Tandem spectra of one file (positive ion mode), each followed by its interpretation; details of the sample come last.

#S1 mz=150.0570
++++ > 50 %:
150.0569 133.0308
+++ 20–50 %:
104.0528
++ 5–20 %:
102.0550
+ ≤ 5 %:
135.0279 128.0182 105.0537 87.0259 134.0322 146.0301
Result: Methionine, CSCCC(N)C(=O)O; C5H11NO2S, [M+H]+. No standard was run. (p = 0.91). Eluted at 0.3 min.
Candidates for C5H11NO2S [M+H]+, with the chance of each: Methionine, CSCCC(N)C(=O)O: 91%; not listed: 9%
Peak assignments: 150.0569 C5H12NO2S+ (precursor); 133.0308 C5H9O2S+ loss of NH3; 104.0528 C4H10NS+ loss of CH2O2; 102.0550 C4H8NO2+ loss of CH4S; 87.0259 C4H7S+ loss of CH5NO2

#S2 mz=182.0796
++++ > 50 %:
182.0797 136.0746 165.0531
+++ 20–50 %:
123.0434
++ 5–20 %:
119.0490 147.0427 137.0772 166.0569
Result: Neutral formula C9H11NO3 ([M+H]+); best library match Tyrosine, SMILES NC(Cc1ccc(O)cc1)C(=O)O. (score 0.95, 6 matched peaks). Eluted at 0.3 min.
Peak assignments: 182.0797 C9H12NO3+ (precursor); 165.0531 C9H9O3+ loss of NH3; 147.0427 C9H7O2+ loss of H2O + NH3; 136.0746 C8H10NO+ loss of CH2O2; 123.0434 C7H7O2+ loss of C2H5NO; 119.0490 C8H7O+ loss of CH5NO2

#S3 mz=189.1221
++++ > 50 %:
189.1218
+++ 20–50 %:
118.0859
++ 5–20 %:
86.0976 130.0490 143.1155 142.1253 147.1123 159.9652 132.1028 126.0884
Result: Likely formula C8H16N2O3 ([M+H]+, ion C8H17N2O3+). (p = 0.94). Eluted at 0.4 min.
Peak assignments: 189.1218 C8H17N2O3+ (precursor); 147.1123 C6H15N2O2+ loss of C2H2O; 143.1155 C7H15N2O+ loss of CH2O2; 132.1028 C6H14NO2+ loss of C2H3NO; 130.0490 C5H8NO3+ loss of C3H9N; 118.0859 C5H12NO2+ loss of C3H5NO; 86.0976 C5H12N+

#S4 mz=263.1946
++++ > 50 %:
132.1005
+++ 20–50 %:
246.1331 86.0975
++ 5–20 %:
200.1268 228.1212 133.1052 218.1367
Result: Ion formula C12H27N2O4+; adduct and structure open. (p = 1.00). Eluted at 0.4 min.
Peak assignments: 218.1367 C10H20NO4+ loss of C2H7N; 200.1268 C10H18NO3+ loss of C2H9NO; 132.1005 C6H14NO2+; 86.0975 C5H12N+

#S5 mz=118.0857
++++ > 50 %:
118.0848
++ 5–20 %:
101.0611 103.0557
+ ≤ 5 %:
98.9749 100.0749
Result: Ion formula C5H12NO2+; adduct and structure open. (p = 0.94). Eluted at 0.4 min.
Peak assignments: 118.0848 C5H12NO2+ (precursor); 101.0611 C5H9O2+ loss of NH3; 100.0749 C5H10NO+ loss of H2O

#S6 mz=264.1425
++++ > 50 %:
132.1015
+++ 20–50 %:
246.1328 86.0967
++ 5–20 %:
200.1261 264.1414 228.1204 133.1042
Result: Likely formula C11H21NO6 ([M+H]+, ion C11H22NO6+). (p = 0.98). Eluted at 0.4 min.
Candidates for C11H21NO6 [M+H]+, with the chance of each: CC(C)CC(NCC(=O)C(O)C(O)CO)C(=O)O: 8%; CC(C)CC(NC1OC(CO)C(O)C1O)C(=O)O (in silico): 3%; CC(C)CC(NC(=O)CC(O)C(O)CO)C(=O)O (in silico): 3%; not listed: 86%
Peak assignments: 264.1414 C11H22NO6+ (precursor); 246.1328 C11H20NO5+ loss of H2O; 228.1204 C11H18NO4+ loss of 2 H2O; 200.1261 C10H18NO3+ loss of CH2O2 + H2O; 132.1015 C6H14NO2+; 86.0967 C5H12N+

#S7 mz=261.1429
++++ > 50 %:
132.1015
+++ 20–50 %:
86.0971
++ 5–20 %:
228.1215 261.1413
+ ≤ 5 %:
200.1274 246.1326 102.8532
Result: Likely formula C11H20N2O5 ([M+H]+, ion C11H21N2O5+). Class: Carboxylic acids and derivatives. (p = 0.94). Eluted at 0.5 min.
Candidates for C11H20N2O5 [M+H]+, with the chance of each: gamma-Glutamylleucine, CC(C)CC(NC(=O)CCC(N)C(=O)O)C(=O)O: 22%; gamma-Glu-Ile, CCC(C)C(NC(=O)CCC(N)C(=O)O)C(=O)O: 9%; 2-[[(4S)-4-amino-4-carboxybutanoyl]amino]hexanoic acid, CCCCC(NC(=O)CCC(N)C(=O)O)C(=O)O: 5%; Glu-Leu, CC(C)CC(NC(=O)C(N)CCC(=O)O)C(=O)O: 4%; not listed: 60%
Peak assignments: 261.1413 C11H21N2O5+ (precursor); 200.1274 C10H18NO3+ loss of CH3NO2; 132.1015 C6H14NO2+; 86.0971 C5H12N+

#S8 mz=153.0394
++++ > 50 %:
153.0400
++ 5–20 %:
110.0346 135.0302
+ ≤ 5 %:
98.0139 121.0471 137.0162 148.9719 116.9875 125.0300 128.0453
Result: Likely formula C5H4N4O2 ([M+H]+, ion C5H5N4O2+). (p = 0.99). Eluted at 0.5 min.
Candidates for C5H4N4O2 [M+H]+, with the chance of each: Oxypurinol, O=c1nc2[nH][nH]cc-2c(=O)[nH]1: 37%; not listed: 63%
Peak assignments: 153.0400 C5H5N4O2+ (precursor); 135.0302 C5H3N4O+ loss of H2O; 110.0346 C4H4N3O+ loss of HNCO

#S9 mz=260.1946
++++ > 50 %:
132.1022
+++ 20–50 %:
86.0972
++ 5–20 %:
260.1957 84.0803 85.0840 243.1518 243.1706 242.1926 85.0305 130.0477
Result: Likely formula C12H25N3O3 ([M+H]+, ion C12H26N3O3+). Class: Carboxylic acids and derivatives. (p = 0.91). Eluted at 0.6 min.
Peak assignments: 260.1957 C12H26N3O3+ (precursor); 243.1706 C12H23N2O3+ loss of NH3; 132.1022 C6H14NO2+; 130.0477 C5H8NO3+; 86.0972 C5H12N+; 84.0803 C5H10N+

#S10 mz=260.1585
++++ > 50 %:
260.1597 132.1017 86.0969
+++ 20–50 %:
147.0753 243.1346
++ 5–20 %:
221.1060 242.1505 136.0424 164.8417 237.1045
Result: Likely formula C11H21N3O4 ([M+H]+, ion C11H22N3O4+). (p = 0.88). Eluted at 0.6 min.
Candidates for C11H21N3O4 [M+H]+, with the chance of each: CC(C)CC(NC(=O)CCC(N)C(N)=O)C(=O)O (in silico): 11%; Leucyl-Gamma-glutamate, CC(C)CC(N)C(=O)NC(=O)CCC(N)C(=O)O: 10%; not listed: 79%
Peak assignments: 260.1597 C11H22N3O4+ (precursor); 243.1346 C11H19N2O4+ loss of NH3; 242.1505 C11H20N3O3+ loss of H2O; 147.0753 C5H11N2O3+; 132.1017 C6H14NO2+; 86.0969 C5H12N+

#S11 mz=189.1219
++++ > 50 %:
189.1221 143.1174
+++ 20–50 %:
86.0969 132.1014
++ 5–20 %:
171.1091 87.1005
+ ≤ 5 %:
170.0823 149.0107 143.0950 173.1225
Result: Likely formula C8H16N2O3 ([M+H]+, ion C8H17N2O3+). (p = 0.96). Eluted at 0.9 min.
Candidates for C8H16N2O3 [M+H]+, with the chance of each: Gly-Ile, CCC(C)C(NC(=O)CN)C(=O)O: 17%; not listed: 83%
Peak assignments: 189.1221 C8H17N2O3+ (precursor); 143.1174 C7H15N2O+ loss of CH2O2; 132.1014 C6H14NO2+ loss of C2H3NO; 86.0969 C5H12N+

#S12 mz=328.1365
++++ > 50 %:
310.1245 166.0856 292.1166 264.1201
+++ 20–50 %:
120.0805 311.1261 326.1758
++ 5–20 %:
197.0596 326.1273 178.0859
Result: Ion formula C15H22NO7+; adduct and structure open. (p = 0.92). Eluted at 1.1 min.
Peak assignments: 310.1245 C15H20NO6+ loss of H2O; 292.1166 C15H18NO5+ loss of 2 H2O; 264.1201 C14H18NO4+ loss of CH2O2 + H2O; 197.0596 C13H9O2+; 178.0859 C10H12NO2+; 166.0856 C9H12NO2+; 120.0805 C8H10N+

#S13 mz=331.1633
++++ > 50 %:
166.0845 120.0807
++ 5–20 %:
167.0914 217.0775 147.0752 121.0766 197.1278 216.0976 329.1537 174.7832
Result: Ion formula C18H23N2O4+; adduct and structure open. (p = 0.96). Eluted at 1.1 min.
Peak assignments: 217.0775 C15H9N2+; 197.1278 C10H17N2O2+; 166.0845 C9H12NO2+; 147.0752 C5H11N2O3+; 121.0766 C7H9N2+; 120.0807 C8H10N+

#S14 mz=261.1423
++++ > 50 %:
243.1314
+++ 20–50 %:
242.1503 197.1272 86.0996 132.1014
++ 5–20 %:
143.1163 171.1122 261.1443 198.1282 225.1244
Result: Likely formula C11H20N2O5 ([M+H]+, ion C11H21N2O5+). (p = 0.96). Eluted at 1.3 min.
Candidates for C11H20N2O5 [M+H]+, with the chance of each: Glu-Leu, CC(C)CC(NC(=O)C(N)CCC(=O)O)C(=O)O: 17%; glutamylisoleucine, CCC(C)C(NC(=O)C(N)CCC(=O)O)C(=O)O: 14%; gamma-Glutamylleucine, CC(C)CC(NC(=O)CCC(N)C(=O)O)C(=O)O: 5%; not listed: 64%
Peak assignments: 261.1443 C11H21N2O5+ (precursor); 243.1314 C11H19N2O4+ loss of H2O; 225.1244 C11H17N2O3+ loss of 2 H2O; 197.1272 C10H17N2O2+ loss of CH2O2 + H2O; 171.1122 C8H15N2O2+ loss of C3H6O3; 143.1163 C7H15N2O+; 132.1014 C6H14NO2+

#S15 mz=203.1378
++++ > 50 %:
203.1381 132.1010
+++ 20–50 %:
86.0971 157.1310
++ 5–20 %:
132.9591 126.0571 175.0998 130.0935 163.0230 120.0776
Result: Likely formula C9H18N2O3 ([M+H]+, ion C9H19N2O3+). (p = 1.00). Eluted at 1.3 min.
Candidates for C9H18N2O3 [M+H]+, with the chance of each: Ala-Leu, CC(C)CC(NC(=O)C(C)N)C(=O)O: 34%; Ala-Ile, CCC(C)C(NC(=O)C(C)N)C(=O)O: 24%; not listed: 42%
Peak assignments: 203.1381 C9H19N2O3+ (precursor); 157.1310 C8H17N2O+ loss of CH2O2; 132.1010 C6H14NO2+ loss of C3H5NO; 86.0971 C5H12N+

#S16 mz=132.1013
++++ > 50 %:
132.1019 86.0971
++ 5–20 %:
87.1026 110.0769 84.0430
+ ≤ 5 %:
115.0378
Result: Ion formula C6H14NO2+; adduct and structure open. Possibly formed in the source. (p = 1.00). Eluted at 1.5 min.
Peak assignments: 132.1019 C6H14NO2+ (precursor); 86.0971 C5H12N+ loss of CH2O2; 84.0430 C4H6NO+ loss of C2H8O

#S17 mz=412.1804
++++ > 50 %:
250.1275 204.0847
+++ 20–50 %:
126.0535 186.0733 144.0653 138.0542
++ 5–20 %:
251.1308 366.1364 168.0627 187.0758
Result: Likely formula C16H29NO11 ([M+H]+, ion C16H30NO11+). Class: Organooxygen compounds. (p = 0.97). Eluted at 1.6 min.
Candidates for C16H29NO11 [M+H]+, with the chance of each: CCOC1OC(CO)C(O)C(OC2OC(CO)C(O)C(O)C2O)C1NC(C)=O (in silico): 16%; CCOC1OC(CO)C(O)C(OC2OC(CO)C(O)C(O)C2NC(C)=O)C1O: 3%; not listed: 81%
Peak assignments: 366.1364 C14H24NO10+ loss of C2H6O; 250.1275 C10H20NO6+; 204.0847 C8H14NO5+; 186.0733 C8H12NO4+; 144.0653 C6H10NO3+; 138.0542 C7H8NO2+; 126.0535 C6H8NO2+

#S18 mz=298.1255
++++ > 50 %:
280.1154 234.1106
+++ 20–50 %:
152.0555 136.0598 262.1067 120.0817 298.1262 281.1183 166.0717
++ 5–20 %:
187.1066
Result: Likely formula C14H19NO6 ([M+H]+, ion C14H20NO6+). (p = 0.94). Eluted at 1.6 min.
Candidates for C14H19NO6 [M+H]+, with the chance of each: O=C(O)C(Cc1ccccc1)NCC(=O)C(O)C(O)CO: 14%; not listed: 86%
Peak assignments: 298.1262 C14H20NO6+ (precursor); 280.1154 C14H18NO5+ loss of H2O; 262.1067 C14H16NO4+ loss of 2 H2O; 234.1106 C13H16NO3+ loss of CH2O2 + H2O; 166.0717 C5H12NO5+; 152.0555 C4H10NO5+; 136.0598 C4H10NO4+; 120.0817 C8H10N+

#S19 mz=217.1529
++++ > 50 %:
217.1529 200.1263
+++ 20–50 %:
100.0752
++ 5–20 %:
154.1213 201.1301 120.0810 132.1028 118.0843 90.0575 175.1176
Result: Likely formula C10H20N2O3 ([M+H]+, ion C10H21N2O3+). (p = 0.94). Eluted at 1.6 min.
Candidates for C10H20N2O3 [M+H]+, with the chance of each: 2-(5-aminopentanoylamino)-3-methylbutanoic acid, CC(C)C(NC(=O)CCCCN)C(=O)O: 34%; not listed: 66%
Peak assignments: 217.1529 C10H21N2O3+ (precursor); 200.1263 C10H18NO3+ loss of NH3; 154.1213 C9H16NO+ loss of CH5NO2; 132.1028 C6H14NO2+ loss of C4H7NO; 120.0810 C8H10N+ loss of C2H11NO3; 118.0843 C5H12NO2+ loss of C5H9NO; 100.0752 C5H10NO+

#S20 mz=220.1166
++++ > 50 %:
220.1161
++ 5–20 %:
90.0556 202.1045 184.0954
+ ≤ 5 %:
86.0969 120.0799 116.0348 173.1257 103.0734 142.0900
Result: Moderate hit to pantothenic acid, OC(=O)CCNC(=O)C(O)C(C)(C)CO; C9H17NO5 as [M+H]+. The formula is firmer than the structure. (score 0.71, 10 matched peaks). Eluted at 1.6 min.
Peak assignments: 220.1161 C9H18NO5+ (precursor); 202.1045 C9H16NO4+ loss of H2O; 184.0954 C9H14NO3+ loss of 2 H2O; 116.0348 C4H6NO3+; 103.0734 C5H11O2+; 90.0556 C3H8NO2+

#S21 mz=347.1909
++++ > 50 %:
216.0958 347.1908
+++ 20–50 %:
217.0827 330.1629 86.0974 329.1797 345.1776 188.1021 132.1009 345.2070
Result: Likely formula C14H26N4O6 ([M+H]+, ion C14H27N4O6+). (p = 0.97). Eluted at 1.7 min.
Peak assignments: 347.1908 C14H27N4O6+ (precursor); 330.1629 C14H24N3O6+ loss of NH3; 329.1797 C14H25N4O5+ loss of H2O; 216.0958 C8H14N3O4+; 188.1021 C7H14N3O3+; 132.1009 C6H14NO2+; 86.0974 C5H12N+

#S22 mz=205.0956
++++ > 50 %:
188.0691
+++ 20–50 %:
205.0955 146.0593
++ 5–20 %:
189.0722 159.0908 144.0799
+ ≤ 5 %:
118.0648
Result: Tryptophan, C11H12N2O2, [M+H]+, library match (level 2). SMILES NC(Cc1c[nH]c2ccccc12)C(=O)O Could also be O=C(O)CNCc1c[nH]c2ccccc12. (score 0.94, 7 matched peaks). Eluted at 1.7 min.
Peak assignments: 205.0955 C11H13N2O2+ (precursor); 188.0691 C11H10NO2+ loss of NH3; 159.0908 C10H11N2+ loss of CH2O2; 146.0593 C9H8NO+ loss of C2H5NO; 144.0799 C10H10N+ loss of CH3NO2; 118.0648 C8H8N+ loss of C3H5NO2

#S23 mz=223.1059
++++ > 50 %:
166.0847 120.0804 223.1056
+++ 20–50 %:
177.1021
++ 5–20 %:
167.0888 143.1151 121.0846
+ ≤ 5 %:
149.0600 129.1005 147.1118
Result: C11H14N2O3, seen as [M+H]+. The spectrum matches Glycyl-L-phenylalanine, NCC(=O)NC(Cc1ccccc1)C(=O)O (MSI level 2). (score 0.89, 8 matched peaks). Eluted at 1.7 min.
Peak assignments: 223.1056 C11H15N2O3+ (precursor); 177.1021 C10H13N2O+ loss of CH2O2; 166.0847 C9H12NO2+ (piece *NC(Cc1ccccc1)C(=O)O); 149.0600 C9H9O2+ (piece *C(Cc1ccccc1)C(=O)O); 120.0804 C8H10N+ phenylalanine immonium

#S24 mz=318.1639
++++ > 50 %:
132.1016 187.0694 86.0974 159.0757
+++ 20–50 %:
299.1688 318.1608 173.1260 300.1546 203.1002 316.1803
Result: Likely formula C13H23N3O6 ([M+H]+, ion C13H24N3O6+). (p = 0.96). Eluted at 1.8 min.
Peak assignments: 318.1608 C13H24N3O6+ (precursor); 300.1546 C13H22N3O5+ loss of H2O; 203.1002 C8H15N2O4+; 187.0694 C7H11N2O4+; 173.1260 C8H17N2O2+; 159.0757 C6H11N2O3+; 132.1016 C6H14NO2+; 86.0974 C5H12N+

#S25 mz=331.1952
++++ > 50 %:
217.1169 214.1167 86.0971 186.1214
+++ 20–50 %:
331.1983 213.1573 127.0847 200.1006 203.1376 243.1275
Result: Likely formula C14H26N4O5 ([M+H]+, ion C14H27N4O5+). (p = 0.94). Eluted at 1.8 min.
Peak assignments: 331.1983 C14H27N4O5+ (precursor); 217.1169 C9H17N2O4+; 214.1167 C9H16N3O3+; 213.1573 C11H21N2O2+; 203.1376 C9H19N2O3+; 200.1006 C8H14N3O3+; 186.1214 C8H16N3O2+; 127.0847 C6H11N2O+; 86.0971 C5H12N+

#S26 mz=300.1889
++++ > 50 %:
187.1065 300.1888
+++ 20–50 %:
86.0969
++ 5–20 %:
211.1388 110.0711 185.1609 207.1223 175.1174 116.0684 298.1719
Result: Likely formula C14H25N3O4 ([M+H]+, ion C14H26N3O4+). (p = 0.92). Eluted at 1.8 min.
Candidates for C14H25N3O4 [M+H]+, with the chance of each: Ile-Pro-Ala, CCC(C)C(N)C(=O)N1CCCC1C(=O)NC(C)C(=O)O: 14%; Leu-Pro-Ala, CC(C)CC(N)C(=O)N1CCCC1C(=O)NC(C)C(=O)O: 10%; not listed: 76%
Peak assignments: 300.1888 C14H26N3O4+ (precursor); 187.1065 C8H15N2O3+; 116.0684 C5H10NO2+; 110.0711 C5H8N3+; 86.0969 C5H12N+

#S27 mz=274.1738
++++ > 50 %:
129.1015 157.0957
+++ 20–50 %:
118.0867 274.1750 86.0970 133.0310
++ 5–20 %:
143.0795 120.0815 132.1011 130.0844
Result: Likely formula C12H23N3O4 ([M+H]+, ion C12H24N3O4+). (p = 0.96). Eluted at 1.8 min.
Peak assignments: 274.1750 C12H24N3O4+ (precursor); 157.0957 C7H13N2O2+; 143.0795 C6H11N2O2+; 132.1011 C6H14NO2+; 130.0844 C6H12NO2+; 129.1015 C6H13N2O+; 120.0815 C8H10N+; 118.0867 C5H12NO2+; 86.0970 C5H12N+

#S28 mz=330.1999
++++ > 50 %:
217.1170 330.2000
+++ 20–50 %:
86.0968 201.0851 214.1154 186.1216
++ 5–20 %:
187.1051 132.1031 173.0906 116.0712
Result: Likely formula C15H27N3O5 ([M+H]+, ion C15H28N3O5+). (p = 0.96). Eluted at 1.8 min.
Candidates for C15H27N3O5 [M+H]+, with the chance of each: Ile-Pro-Thr, CCC(C)C(N)C(=O)N1CCCC1C(=O)NC(C(=O)O)C(C)O: 20%; Leu-Pro-Thr, CC(C)CC(N)C(=O)N1CCCC1C(=O)NC(C(=O)O)C(C)O: 6%; Ile-Thr-Pro, CCC(C)C(N)C(=O)NC(C(=O)N1CCCC1C(=O)O)C(C)O: 3%; not listed: 71%
Peak assignments: 330.2000 C15H28N3O5+ (precursor); 217.1170 C9H17N2O4+; 214.1154 C9H16N3O3+; 201.0851 C8H13N2O4+; 187.1051 C8H15N2O3+; 186.1216 C8H16N3O2+; 173.0906 C7H13N2O3+; 132.1031 C6H14NO2+; 116.0712 C5H10NO2+; 86.0968 C5H12N+

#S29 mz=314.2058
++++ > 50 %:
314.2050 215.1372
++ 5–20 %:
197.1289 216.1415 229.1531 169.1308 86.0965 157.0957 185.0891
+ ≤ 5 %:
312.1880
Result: Likely formula C15H27N3O4 ([M+H]+, ion C15H28N3O4+). (p = 0.93). Eluted at 1.9 min.
Candidates for C15H27N3O4 [M+H]+, with the chance of each: Val-Pro-Val, CC(C)C(N)C(=O)N1CCCC1C(=O)NC(C(=O)O)C(C)C: 10%; not listed: 90%
Peak assignments: 314.2050 C15H28N3O4+ (precursor); 229.1531 C11H21N2O3+ loss of C4H7NO; 215.1372 C10H19N2O3+ loss of C5H9NO; 197.1289 C10H17N2O2+; 185.0891 C8H13N2O3+; 169.1308 C9H17N2O+; 157.0957 C7H13N2O2+; 86.0965 C5H12N+

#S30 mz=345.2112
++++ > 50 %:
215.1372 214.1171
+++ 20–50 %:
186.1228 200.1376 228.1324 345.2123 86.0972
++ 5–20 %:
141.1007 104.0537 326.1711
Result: Likely formula C15H28N4O5 ([M+H]+, ion C15H29N4O5+). (p = 0.94). Eluted at 2.0 min.
Candidates for C15H28N4O5 [M+H]+, with the chance of each: Asn-Val-Ile, CCC(C)C(NC(=O)C(NC(=O)C(N)CC(N)=O)C(C)C)C(=O)O: 7%; Asn-Val-Leu, CC(C)CC(NC(=O)C(NC(=O)C(N)CC(N)=O)C(C)C)C(=O)O: 5%; Asn-Ile-Val, CCC(C)C(NC(=O)C(N)CC(N)=O)C(=O)NC(C(=O)O)C(C)C: 3%; not listed: 85%
Peak assignments: 345.2123 C15H29N4O5+ (precursor); 228.1324 C10H18N3O3+; 215.1372 C10H19N2O3+; 214.1171 C9H16N3O3+; 200.1376 C9H18N3O2+; 186.1228 C8H16N3O2+; 141.1007 C7H13N2O+; 86.0972 C5H12N+

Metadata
Organism: Mus musculus
Acquired on: maXis
Health: FVB, NASH driven HCC, no IgA
Strain: FVB
Method: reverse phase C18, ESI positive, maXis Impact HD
Antibiotics: none
Treatment: high-fat diet
Extract: ethanol-water (9:1)
Time: 5 months
Genotype: Iga knockout
Material: feces
Dataset: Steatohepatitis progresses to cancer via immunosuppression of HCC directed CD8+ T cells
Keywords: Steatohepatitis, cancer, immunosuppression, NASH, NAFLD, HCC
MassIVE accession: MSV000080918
